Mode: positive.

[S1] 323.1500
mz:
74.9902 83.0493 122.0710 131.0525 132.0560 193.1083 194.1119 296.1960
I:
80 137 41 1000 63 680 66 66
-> Unknown. RT 2.0 min.

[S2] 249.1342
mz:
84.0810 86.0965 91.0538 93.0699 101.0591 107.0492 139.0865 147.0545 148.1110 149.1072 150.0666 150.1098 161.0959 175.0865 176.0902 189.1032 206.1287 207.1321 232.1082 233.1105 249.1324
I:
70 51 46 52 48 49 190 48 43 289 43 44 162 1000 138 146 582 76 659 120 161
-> Best ion formula, uncertain: C12H17N4O2+. RT 2.0 min.
Annotated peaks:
- 84.0810 C5H10N+
- 86.0965 C5H12N+
- 91.0538 C7H7+
- 93.0699 C7H9+
- 101.0591 C5H9O2+
- 107.0492 C7H7O+
- 139.0865 C7H11N2O+
- 147.0545 C8H7N2O+
- 149.1072 C9H13N2+
- 150.0666 C7H8N3O+ loss of C5H9NO
- 175.0865 C10H11N2O+ loss of C2H6N2O
- 189.1032 C11H13N2O+ loss of CH4N2O
- 206.1287 C11H16N3O+ loss of HNCO
- 232.1082 C12H14N3O2+ loss of NH3
- 249.1324 precursor

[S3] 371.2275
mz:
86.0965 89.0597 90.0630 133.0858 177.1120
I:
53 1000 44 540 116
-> C16H34O9, seen as [M+H]+; assigned to Octaethylene glycol, OCCOCCOCCOCCOCCOCCOCCOCCO. Likely class: Organooxygen compounds. RT 2.0 min.
Ranked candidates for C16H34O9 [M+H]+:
- Octaethylene glycol, OCCOCCOCCOCCOCCOCCOCCOCCO (91%)
- other (9%)
Annotated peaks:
- 89.0597 C4H9O2+ from *CCOCCO
- 177.1120 C8H17O4+ from *CCOCCOCCOCCO

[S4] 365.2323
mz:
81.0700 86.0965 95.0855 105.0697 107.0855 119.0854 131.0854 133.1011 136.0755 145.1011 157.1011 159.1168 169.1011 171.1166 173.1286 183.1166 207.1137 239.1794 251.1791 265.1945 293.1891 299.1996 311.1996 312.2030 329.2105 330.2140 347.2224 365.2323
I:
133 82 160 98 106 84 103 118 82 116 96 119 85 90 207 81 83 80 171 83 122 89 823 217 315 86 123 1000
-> C21H33O5+; most likely C21H32O5 as [M+H]+. No structure assigned. RT 2.1 min.
Ranked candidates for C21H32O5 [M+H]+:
- 18-Hydroxy-11-dehydrotetrahydrocorticosterone, CC12CCC(O)CC1CCC1C2C(=O)CC2(CO)C(C(=O)CO)CCC12 (14%)
- Tetrahydrocortisone, CC12CCC(O)CC1CCC1C2C(=O)CC2(C)C1CCC2(O)C(=O)CO (8%)
- Tetrahydroaldosterone, CC12CCC(O)CC1CCC1C2C2CC3(C(O)O2)C(C(=O)CO)CCC13 (4%)
- other (74%)
Annotated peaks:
- 81.0700 C6H9+
- 95.0855 C7H11+
- 105.0697 C8H9+
- 107.0855 C8H11+
- 119.0854 C9H11+
- 131.0854 C10H11+
- 145.1011 C11H13+
- 157.1011 C12H13+
- 159.1168 C12H15+
- 169.1011 C13H13+
- 171.1166 C13H15+
- 183.1166 C14H15+
- 239.1794 C18H23+
- 251.1791 C19H23+
- 265.1945 C20H25+
- 293.1891 C21H25O+ loss of H8O4
- 299.1996 C20H27O2+ loss of CH6O3
- 311.1996 C21H27O2+ loss of 3 H2O
- 329.2105 C21H29O3+ loss of 2 H2O
- 347.2224 C21H31O4+ loss of H2O
- 365.2323 precursor

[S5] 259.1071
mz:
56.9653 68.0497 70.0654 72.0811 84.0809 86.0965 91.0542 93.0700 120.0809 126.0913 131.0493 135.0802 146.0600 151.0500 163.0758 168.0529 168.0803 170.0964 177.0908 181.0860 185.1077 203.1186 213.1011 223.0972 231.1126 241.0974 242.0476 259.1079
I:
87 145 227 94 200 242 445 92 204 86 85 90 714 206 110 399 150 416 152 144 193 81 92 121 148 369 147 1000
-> C14H15N2O3+; most likely C14H14N2O3 as [M+H]+. No structure assigned. RT 2.1 min.
Annotated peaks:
- 68.0497 C4H6N+
- 70.0654 C4H8N+
- 72.0811 C4H10N+
- 84.0809 C5H10N+
- 91.0542 C7H7+
- 93.0700 C7H9+
- 120.0809 C8H10N+
- 131.0493 C9H7O+
- 135.0802 C9H11O+
- 146.0600 C9H8NO+
- 151.0500 C7H7N2O2+
- 163.0758 C10H11O2+ loss of C4H4N2O
- 168.0529 C7H8N2O3+•
- 168.0803 C12H10N+ loss of C2H5NO3
- 170.0964 C12H12N+ loss of C2H3NO3
- 177.0908 C11H13O2+ loss of C3H2N2O
- 181.0860 C10H13O3+ loss of C4H2N2
- 185.1077 C12H13N2+ loss of C2H2O3
- 203.1186 C12H15N2O+ loss of C2O2
- 213.1011 C13H13N2O+ loss of CH2O2
- 231.1126 C13H15N2O2+ loss of CO
- 241.0974 C14H13N2O2+ loss of H2O
- 259.1079 precursor

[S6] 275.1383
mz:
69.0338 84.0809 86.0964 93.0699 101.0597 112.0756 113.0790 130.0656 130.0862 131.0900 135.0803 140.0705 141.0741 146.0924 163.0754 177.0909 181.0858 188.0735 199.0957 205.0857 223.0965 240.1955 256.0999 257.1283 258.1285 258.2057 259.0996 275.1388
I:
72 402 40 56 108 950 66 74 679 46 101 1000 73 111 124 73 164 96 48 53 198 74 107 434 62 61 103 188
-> Ion C15H19N2O3+; neutral C15H18N2O3, RDBE 8; structure open. RT 2.1 min.
Annotated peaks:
- 69.0338 C4H5O+
- 84.0809 C5H10N+
- 86.0964 C5H12N+
- 93.0699 C7H9+
- 101.0597 C5H9O2+
- 112.0756 C6H10NO+
- 130.0656 C9H8N+
- 130.0862 C6H12NO2+
- 135.0803 C9H11O+
- 140.0705 C7H10NO2+
- 163.0754 C10H11O2+
- 177.0909 C11H13O2+ loss of C4H6N2O
- 181.0858 C10H13O3+ loss of C5H6N2
- 205.0857 C12H13O3+ loss of C3H6N2
- 257.1283 C15H17N2O2+ loss of H2O
- 275.1388 precursor

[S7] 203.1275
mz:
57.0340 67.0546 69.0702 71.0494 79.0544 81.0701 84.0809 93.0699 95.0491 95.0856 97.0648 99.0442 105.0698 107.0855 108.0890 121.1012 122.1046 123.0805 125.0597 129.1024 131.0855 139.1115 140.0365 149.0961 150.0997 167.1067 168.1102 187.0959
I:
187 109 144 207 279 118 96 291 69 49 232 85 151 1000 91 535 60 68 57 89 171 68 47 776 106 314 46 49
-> C10H19O4+; most likely C10H18O4 as [M+H]+. No structure assigned. RT 2.2 min.
Annotated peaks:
- 57.0340 C3H5O+
- 67.0546 C5H7+
- 69.0702 C5H9+
- 71.0494 C4H7O+
- 79.0544 C6H7+
- 81.0701 C6H9+
- 93.0699 C7H9+
- 95.0491 C6H7O+
- 95.0856 C7H11+
- 97.0648 C6H9O+
- 99.0442 C5H7O2+
- 105.0698 C8H9+ loss of C2H10O4
- 107.0855 C8H11+ loss of C2H8O4
- 123.0805 C8H11O+ loss of C2H8O3
- 125.0597 C7H9O2+ loss of C3H10O2
- 131.0855 C10H11+ loss of H8O4
- 139.1115 C9H15O+ loss of CH2O2 + H2O
- 149.0961 C10H13O+ loss of 3 H2O
- 167.1067 C10H15O2+ loss of 2 H2O
- 187.0959 C9H15O4+ loss of CH4

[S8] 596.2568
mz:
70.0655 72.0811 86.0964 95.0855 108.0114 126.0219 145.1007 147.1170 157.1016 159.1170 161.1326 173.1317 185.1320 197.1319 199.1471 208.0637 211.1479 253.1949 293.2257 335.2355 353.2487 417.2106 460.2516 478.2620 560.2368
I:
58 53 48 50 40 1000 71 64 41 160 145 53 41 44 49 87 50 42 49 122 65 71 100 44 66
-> C26H46NO10S2+; most likely C26H45NO10S2 as [M+H]+. No structure assigned. Likely class: Steroids and steroid derivatives. RT 2.2 min.
Annotated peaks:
- 70.0655 C4H8N+
- 72.0811 C4H10N+
- 86.0964 C5H12N+
- 95.0855 C7H11+
- 108.0114 C2H6NO2S+
- 126.0219 C2H8NO3S+
- 145.1007 C11H13+
- 147.1170 C11H15+
- 157.1016 C12H13+
- 159.1170 C12H15+
- 161.1326 C12H17+
- 173.1317 C13H17+
- 185.1320 C14H17+
- 197.1319 C15H17+
- 199.1471 C15H19+
- 208.0637 C7H14NO4S+
- 211.1479 C16H19+
- 253.1949 C19H25+
- 293.2257 C22H29+
- 335.2355 C24H31O+
- 460.2516 C22H38NO9+
- 478.2620 C22H40NO10+
- 560.2368 C26H42NO8S2+ loss of 2 H2O

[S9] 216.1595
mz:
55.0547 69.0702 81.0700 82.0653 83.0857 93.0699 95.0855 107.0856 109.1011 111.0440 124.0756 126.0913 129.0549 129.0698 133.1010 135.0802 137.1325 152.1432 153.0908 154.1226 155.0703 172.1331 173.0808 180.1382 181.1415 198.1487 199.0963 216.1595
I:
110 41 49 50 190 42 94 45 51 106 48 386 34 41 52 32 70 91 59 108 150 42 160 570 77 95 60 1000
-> Ion formula C11H22NO3+; adduct and structure open. RT 2.2 min.
Annotated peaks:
- 55.0547 C4H7+
- 69.0702 C5H9+
- 81.0700 C6H9+
- 82.0653 C5H8N+
- 83.0857 C6H11+
- 93.0699 C7H9+
- 95.0855 C7H11+
- 107.0856 C8H11+
- 109.1011 C8H13+
- 111.0440 C6H7O2+
- 126.0913 C7H12NO+ loss of C4H10O2
- 129.0549 C6H9O3+ loss of C5H13N
- 135.0802 C9H11O+ loss of C2H11NO2
- 137.1325 C10H17+ loss of CH5NO3
- 152.1432 C10H18N+ loss of CH2O2 + H2O
- 153.0908 C9H13O2+ loss of C2H9NO
- 154.1226 C9H16NO+ loss of C2H6O2
- 172.1331 C9H18NO2+ loss of C2H4O
- 180.1382 C11H18NO+ loss of 2 H2O
- 198.1487 C11H20NO2+ loss of H2O
- 216.1595 precursor

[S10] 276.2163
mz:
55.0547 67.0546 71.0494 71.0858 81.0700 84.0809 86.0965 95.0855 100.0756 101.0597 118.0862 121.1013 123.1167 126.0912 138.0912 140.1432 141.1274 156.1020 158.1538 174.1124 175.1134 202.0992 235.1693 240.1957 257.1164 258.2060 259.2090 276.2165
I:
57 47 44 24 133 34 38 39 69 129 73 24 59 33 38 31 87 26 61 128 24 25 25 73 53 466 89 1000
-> C14H30NO4+; most likely C14H29NO4 as [M+H]+. No structure assigned. RT 2.3 min.
Annotated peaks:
- 55.0547 C4H7+
- 67.0546 C5H7+
- 71.0494 C4H7O+
- 71.0858 C5H11+
- 81.0700 C6H9+
- 84.0809 C5H10N+
- 86.0965 C5H12N+
- 95.0855 C7H11+
- 100.0756 C5H10NO+
- 101.0597 C5H9O2+
- 118.0862 C5H12NO2+
- 123.1167 C9H15+
- 126.0912 C7H12NO+
- 138.0912 C8H12NO+
- 140.1432 C9H18N+
- 141.1274 C9H17O+
- 158.1538 C9H20NO+
- 174.1124 C8H16NO3+
- 240.1957 C14H26NO2+ loss of 2 H2O
- 258.2060 C14H28NO3+ loss of H2O
- 276.2165 precursor

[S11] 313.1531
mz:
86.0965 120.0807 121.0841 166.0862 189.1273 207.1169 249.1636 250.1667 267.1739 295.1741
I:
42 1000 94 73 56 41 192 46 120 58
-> Phe-Phe, NC(Cc1ccccc1)C(=O)NC(Cc1ccccc1)C(=O)O or a close isomer (C18H20N2O3, [M+H]+). RT 2.4 min.
Ranked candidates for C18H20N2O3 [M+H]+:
- Phe-Phe, NC(Cc1ccccc1)C(=O)NC(Cc1ccccc1)C(=O)O (97%)
- other (3%)
Annotated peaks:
- 86.0965 C5H12N+
- 120.0807 C8H10N+
- 166.0862 C9H12NO2+
- 189.1273 C13H17O+
- 207.1169 C16H15+

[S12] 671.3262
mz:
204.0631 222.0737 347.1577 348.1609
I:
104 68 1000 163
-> Unknown. RT 2.4 min.

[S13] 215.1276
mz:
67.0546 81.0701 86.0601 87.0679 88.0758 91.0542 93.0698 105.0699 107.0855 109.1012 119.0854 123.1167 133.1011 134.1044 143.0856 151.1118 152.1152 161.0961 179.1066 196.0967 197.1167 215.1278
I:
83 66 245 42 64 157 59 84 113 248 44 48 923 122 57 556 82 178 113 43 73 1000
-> C11H19O4+; most likely C11H18O4 as [M+H]+. No structure assigned. RT 2.5 min.
Annotated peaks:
- 67.0546 C5H7+
- 81.0701 C6H9+
- 91.0542 C7H7+
- 93.0698 C7H9+
- 105.0699 C8H9+
- 107.0855 C8H11+
- 109.1012 C8H13+
- 119.0854 C9H11+ loss of C2H8O4
- 123.1167 C9H15+ loss of C2H4O4
- 143.0856 C11H11+ loss of H8O4
- 151.1118 C10H15O+ loss of CH2O2 + H2O
- 161.0961 C11H13O+ loss of 3 H2O
- 179.1066 C11H15O2+ loss of 2 H2O
- 197.1167 C11H17O3+ loss of H2O
- 215.1278 precursor

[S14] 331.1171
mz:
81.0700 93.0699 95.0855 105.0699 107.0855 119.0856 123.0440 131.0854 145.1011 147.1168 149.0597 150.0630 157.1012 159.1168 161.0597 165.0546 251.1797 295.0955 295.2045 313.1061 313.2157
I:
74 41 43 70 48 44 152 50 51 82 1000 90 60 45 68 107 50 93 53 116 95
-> C18H19O6+; most likely C18H18O6 as [M+H]+. No structure assigned. Likely class: Furanoid lignans. RT 2.5 min.
Annotated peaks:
- 81.0700 C6H9+
- 93.0699 C7H9+
- 95.0855 C7H11+
- 105.0699 C8H9+
- 107.0855 C8H11+
- 119.0856 C9H11+
- 123.0440 C7H7O2+
- 131.0854 C10H11+
- 145.1011 C11H13+
- 147.1168 C11H15+
- 149.0597 C9H9O2+
- 157.1012 C12H13+
- 159.1168 C12H15+
- 161.0597 C10H9O2+
- 165.0546 C9H9O3+
- 295.0955 C18H15O4+ loss of 2 H2O
- 313.1061 C18H17O5+ loss of H2O

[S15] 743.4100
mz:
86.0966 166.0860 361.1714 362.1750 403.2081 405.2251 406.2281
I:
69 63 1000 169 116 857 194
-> Unassigned. RT 2.5 min.

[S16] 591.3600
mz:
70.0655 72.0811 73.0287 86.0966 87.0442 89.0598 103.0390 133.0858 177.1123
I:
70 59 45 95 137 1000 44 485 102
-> C26H54O14, [M+H]+: HO-PEG13-OH or an isomer (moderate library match). OCCOCCOCCOCCOCCOCCOCCOCCOCCOCCOCCOCCOCCO. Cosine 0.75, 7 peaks. RT 2.5 min.
Annotated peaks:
- 87.0442 C4H7O2+
- 89.0598 C4H9O2+
- 177.1123 C8H17O4+

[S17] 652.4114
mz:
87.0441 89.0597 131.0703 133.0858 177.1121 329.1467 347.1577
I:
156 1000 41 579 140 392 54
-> Ion formula C28H62NO15+; adduct and structure open. Likely class: Organooxygen compounds. RT 2.6 min.
Annotated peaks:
- 87.0441 C4H7O2+
- 89.0597 C4H9O2+
- 131.0703 C6H11O3+
- 177.1121 C8H17O4+
- 329.1467 C15H23NO7+•

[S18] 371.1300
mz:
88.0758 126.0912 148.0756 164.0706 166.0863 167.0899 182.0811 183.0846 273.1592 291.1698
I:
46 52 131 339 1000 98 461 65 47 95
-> Unassigned. RT 2.6 min.

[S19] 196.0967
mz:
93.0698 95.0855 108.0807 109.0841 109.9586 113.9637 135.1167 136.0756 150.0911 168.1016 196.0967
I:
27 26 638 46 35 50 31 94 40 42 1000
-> Ion formula C10H14NO3+; adduct and structure open. RT 2.6 min.
Annotated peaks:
- 93.0698 C7H9+
- 95.0855 C7H11+
- 108.0807 C7H10N+ loss of C3H4O3
- 136.0756 C8H10NO+ loss of C2H4O2
- 150.0911 C9H12NO+ loss of CH2O2
- 168.1016 C9H14NO2+ loss of CO
- 196.0967 precursor

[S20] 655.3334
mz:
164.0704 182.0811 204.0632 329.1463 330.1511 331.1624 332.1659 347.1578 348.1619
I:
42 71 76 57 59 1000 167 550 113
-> Not annotated. RT 2.6 min.

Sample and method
Species: Rattus norvegicus
MS platform: Q Exactive
Material: feces
Dataset: ONR RatStudy
